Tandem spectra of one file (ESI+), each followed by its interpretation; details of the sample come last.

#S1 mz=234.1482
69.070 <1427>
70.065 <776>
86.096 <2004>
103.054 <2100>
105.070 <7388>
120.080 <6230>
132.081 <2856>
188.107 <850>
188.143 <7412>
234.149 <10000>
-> The ion is C14H20NO2+. It comes off at 4.2 min.
Peaks:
234.149 = C14H20NO2+ precursor
188.143 = C13H18N+
188.107 = C12H14NO+
132.081 = C9H10N+
120.080 = C8H10N+
105.070 = C8H9+
103.054 = C8H7+
86.096 = C5H12N+
70.065 = C4H8N+
69.070 = C5H9+

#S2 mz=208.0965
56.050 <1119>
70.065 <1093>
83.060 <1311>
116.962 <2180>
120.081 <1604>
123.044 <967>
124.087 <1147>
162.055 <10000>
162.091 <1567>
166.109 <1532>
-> The ion is C11H14NO3+. It comes off at 4.4 min.
Peaks:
162.091 = C10H12NO+
162.055 = C9H8NO2+
123.044 = C7H7O2+
120.081 = C8H10N+
70.065 = C4H8N+
56.050 = C3H6N+
Possible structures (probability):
N-acetylphenylalanine, CC(=O)NC(Cc1ccccc1)C(=O)O as [M+H]+ 11%
2-(ethenylamino)-3-(4-hydroxyphenyl)propanoic acid, C=CNC(Cc1ccc(O)cc1)C(=O)O as [M+H]+ 11%
2-(1-hydroxyethylamino)-3-(4-hydroxyphenyl)propanoic acid, CC(O)NC(Cc1ccc(O)cc1)C(=O)O as [M+H-H2O]+ 5%
something else 73%

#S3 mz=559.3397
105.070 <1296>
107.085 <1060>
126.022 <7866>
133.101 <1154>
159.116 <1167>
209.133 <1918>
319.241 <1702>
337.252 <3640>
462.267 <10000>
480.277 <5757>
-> Level 3: related to the [M+NH4]+ ion of Taurocholic acid, CC(CCC(=O)NCCS(=O)(=O)O)C1CCC2C3C(O)CC4CC(O)CCC4(C)C3CC(O)C12C, with +C2H2 (+26.0157 Da). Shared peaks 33, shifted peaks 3. Ion C28H51N2O7S+, neutral C28H47NO7S. Suggests C2H2 more (two carbons and a double bond). Treat the relationship as a lead only. It comes off at 4.4 min.
Peaks:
480.277 = C26H42NO5S+
462.267 = C26H40NO4S+
337.252 = C16H37N2O3S+
319.241 = C16H35N2O2S+
209.133 = C16H17+
159.116 = C12H15+
133.101 = C10H13+
126.022 = C2H8NO3S+
107.085 = C8H11+
105.070 = C8H9+

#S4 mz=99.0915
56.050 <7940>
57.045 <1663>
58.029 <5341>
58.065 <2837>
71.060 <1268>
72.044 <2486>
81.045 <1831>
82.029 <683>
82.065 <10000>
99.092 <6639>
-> The ion is C5H11N2+. It comes off at 4.9 min.
Peaks:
99.092 = C5H11N2+ precursor
82.065 = C5H8N+
71.060 = C3H7N2+
58.065 = C3H8N+
57.045 = C2H5N2+
56.050 = C3H6N+

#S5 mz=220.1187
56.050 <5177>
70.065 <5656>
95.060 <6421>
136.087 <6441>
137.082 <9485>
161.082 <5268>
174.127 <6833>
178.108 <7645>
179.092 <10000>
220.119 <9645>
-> Ion formula probably C10H14N5O+. It comes off at 5.0 min.
Peaks:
220.119 = C10H14N5O+ precursor
179.092 = C8H11N4O+
178.108 = C8H12N5+
161.082 = C8H9N4+
137.082 = C6H9N4+
136.087 = C7H10N3+
95.060 = C5H7N2+
70.065 = C4H8N+
56.050 = C3H6N+

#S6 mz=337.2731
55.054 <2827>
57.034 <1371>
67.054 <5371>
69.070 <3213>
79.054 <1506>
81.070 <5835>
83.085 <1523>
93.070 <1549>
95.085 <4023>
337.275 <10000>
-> Unknown. It comes off at 5.2 min.

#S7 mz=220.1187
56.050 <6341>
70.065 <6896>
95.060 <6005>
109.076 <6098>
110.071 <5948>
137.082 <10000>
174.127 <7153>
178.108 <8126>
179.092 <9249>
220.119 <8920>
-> Ion formula probably C10H14N5O+. It comes off at 5.4 min.
Peaks:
220.119 = C10H14N5O+ precursor
179.092 = C8H11N4O+
178.108 = C8H12N5+
137.082 = C6H9N4+
110.071 = C5H8N3+
109.076 = C6H9N2+
95.060 = C5H7N2+
70.065 = C4H8N+
56.050 = C3H6N+

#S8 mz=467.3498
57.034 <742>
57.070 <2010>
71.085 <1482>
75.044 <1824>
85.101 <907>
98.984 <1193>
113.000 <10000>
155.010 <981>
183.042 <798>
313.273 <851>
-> Ion C24H52O6P+, likely [M+H]+ of C24H51O6P; structure open. Class: Glycerophospholipids. It comes off at 5.6 min.
Peaks:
313.273 = C19H37O3+
183.042 = C5H12O5P+
155.010 = C3H8O5P+
113.000 = CH6O4P+
98.984 = H4O4P+
85.101 = C6H13+
75.044 = C3H7O2+
71.085 = C5H11+
57.070 = C4H9+
57.034 = C3H5O+
Possible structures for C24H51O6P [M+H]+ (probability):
CCCCCCCCCCCCCCCCCCCCOCC(O)COP(=O)(O)OC (in silico) 16%
COP(=O)(O)OCC(O)COCCC(C)CCCC(C)CCCC(C)CCCC(C)C (in silico) 6%
something else 78%

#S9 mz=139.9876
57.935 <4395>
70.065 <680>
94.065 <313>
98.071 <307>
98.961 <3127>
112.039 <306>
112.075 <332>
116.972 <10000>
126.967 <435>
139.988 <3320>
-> Unknown. It comes off at 5.7 min.

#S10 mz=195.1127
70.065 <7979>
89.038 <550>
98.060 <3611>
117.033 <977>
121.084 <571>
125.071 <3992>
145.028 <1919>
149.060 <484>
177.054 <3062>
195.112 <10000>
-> The ion is C10H15N2O2+. It comes off at 5.7 min.
Peaks:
195.112 = C10H15N2O2+ precursor
149.060 = C9H9O2+
125.071 = C6H9N2O+
117.033 = C8H5O+
98.060 = C5H8NO+
89.038 = C7H5+
70.065 = C4H8N+
Possible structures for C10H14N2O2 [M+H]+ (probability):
O=C1C2CCCN2C(=O)C2CCCN12 28%
C=CCC1NC(=O)C2CCCN2C1=O 8%
3,6-bis(prop-2-enyl)piperazine-2,5-dione, C=CCC1NC(=O)C(CC=C)NC1=O 4%
something else 60%

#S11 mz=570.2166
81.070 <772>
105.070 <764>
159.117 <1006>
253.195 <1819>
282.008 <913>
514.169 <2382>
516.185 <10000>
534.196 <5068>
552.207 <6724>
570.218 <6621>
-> The ion is best explained as C26H36NO13+. It comes off at 5.9 min.
Peaks:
570.218 = C26H36NO13+ precursor
552.207 = C26H34NO12+
534.196 = C26H32NO11+
516.185 = C26H30NO10+
282.008 = C7H8NO11+
253.195 = C19H25+
159.117 = C12H15+
105.070 = C8H9+
81.070 = C6H9+

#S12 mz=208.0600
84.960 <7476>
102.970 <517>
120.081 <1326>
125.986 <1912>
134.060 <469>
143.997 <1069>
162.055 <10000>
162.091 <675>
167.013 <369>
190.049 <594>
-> Ion C10H10NO4+, likely [M+H]+ of C10H9NO4; structure open. It comes off at 6.0 min.
Peaks:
190.049 = C10H8NO3+
162.055 = C9H8NO2+
134.060 = C8H8NO+
120.081 = C8H10N+
Possible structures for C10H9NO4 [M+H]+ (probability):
2-(6-hydroxy-2-oxo-1,3-dihydroindol-3-yl)acetic acid, O=C(O)CC1C(=O)Nc2cc(O)ccc21 9%
2-(7-hydroxy-2-oxo-1,3-dihydroindol-3-yl)acetic acid, O=C(O)CC1C(=O)Nc2c(O)cccc21 6%
2-(5-hydroxy-2-oxo-1,3-dihydroindol-3-yl)acetic acid, O=C(O)CC1C(=O)Nc2ccc(O)cc21 (in silico) 4%
2-(5,6-dihydroxy-1H-indol-3-yl)acetic acid, O=C(O)Cc1c[nH]c2cc(O)c(O)cc12 3%
something else 78%

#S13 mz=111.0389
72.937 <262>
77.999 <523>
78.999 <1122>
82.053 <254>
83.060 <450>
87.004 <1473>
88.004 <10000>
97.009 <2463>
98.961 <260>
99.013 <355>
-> No annotation. It comes off at 6.3 min.

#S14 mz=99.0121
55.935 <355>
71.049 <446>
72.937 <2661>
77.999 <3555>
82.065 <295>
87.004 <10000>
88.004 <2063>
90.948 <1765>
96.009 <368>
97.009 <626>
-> No confident match or formula. It comes off at 6.5 min.

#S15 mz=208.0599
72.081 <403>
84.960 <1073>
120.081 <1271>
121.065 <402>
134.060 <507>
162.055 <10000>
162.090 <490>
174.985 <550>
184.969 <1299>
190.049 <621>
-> Ion C10H10NO4+, likely [M+H]+ of C10H9NO4; structure open. It comes off at 6.6 min.
Peaks:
190.049 = C10H8NO3+
162.055 = C9H8NO2+
134.060 = C8H8NO+
121.065 = C8H9O+
120.081 = C8H10N+
Possible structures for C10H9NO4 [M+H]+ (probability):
2-(6-hydroxy-2-oxo-1,3-dihydroindol-3-yl)acetic acid, O=C(O)CC1C(=O)Nc2cc(O)ccc21 15%
2-(5-hydroxy-2-oxo-1,3-dihydroindol-3-yl)acetic acid, O=C(O)CC1C(=O)Nc2ccc(O)cc21 (in silico) 7%
2-(7-hydroxy-2-oxo-1,3-dihydroindol-3-yl)acetic acid, O=C(O)CC1C(=O)Nc2c(O)cccc21 4%
something else 74%

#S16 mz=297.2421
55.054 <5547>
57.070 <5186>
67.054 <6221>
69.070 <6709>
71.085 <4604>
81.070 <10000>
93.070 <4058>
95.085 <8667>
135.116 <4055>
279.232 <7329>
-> Lipid FA 18:2;O (C18H32O3, [M+H]+), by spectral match. Compound class: fatty acid. It comes off at 7.4 min.
Peaks:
279.232 = C18H31O2+
135.116 = C10H15+
95.085 = C7H11+
93.070 = C7H9+
81.070 = C6H9+
71.085 = C5H11+
69.070 = C5H9+
67.054 = C5H7+
57.070 = C4H9+
55.054 = C4H7+

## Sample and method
Species: Mus musculus
MS platform: Q Exactive
Preparation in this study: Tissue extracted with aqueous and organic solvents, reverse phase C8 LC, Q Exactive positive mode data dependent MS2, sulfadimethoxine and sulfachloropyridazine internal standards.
Treatment: uninfected control
Method: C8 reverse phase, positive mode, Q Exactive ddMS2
Material: small intestine contents
Time: 89 days post infection
Title: Mice GIMap Small-Intestine Positive
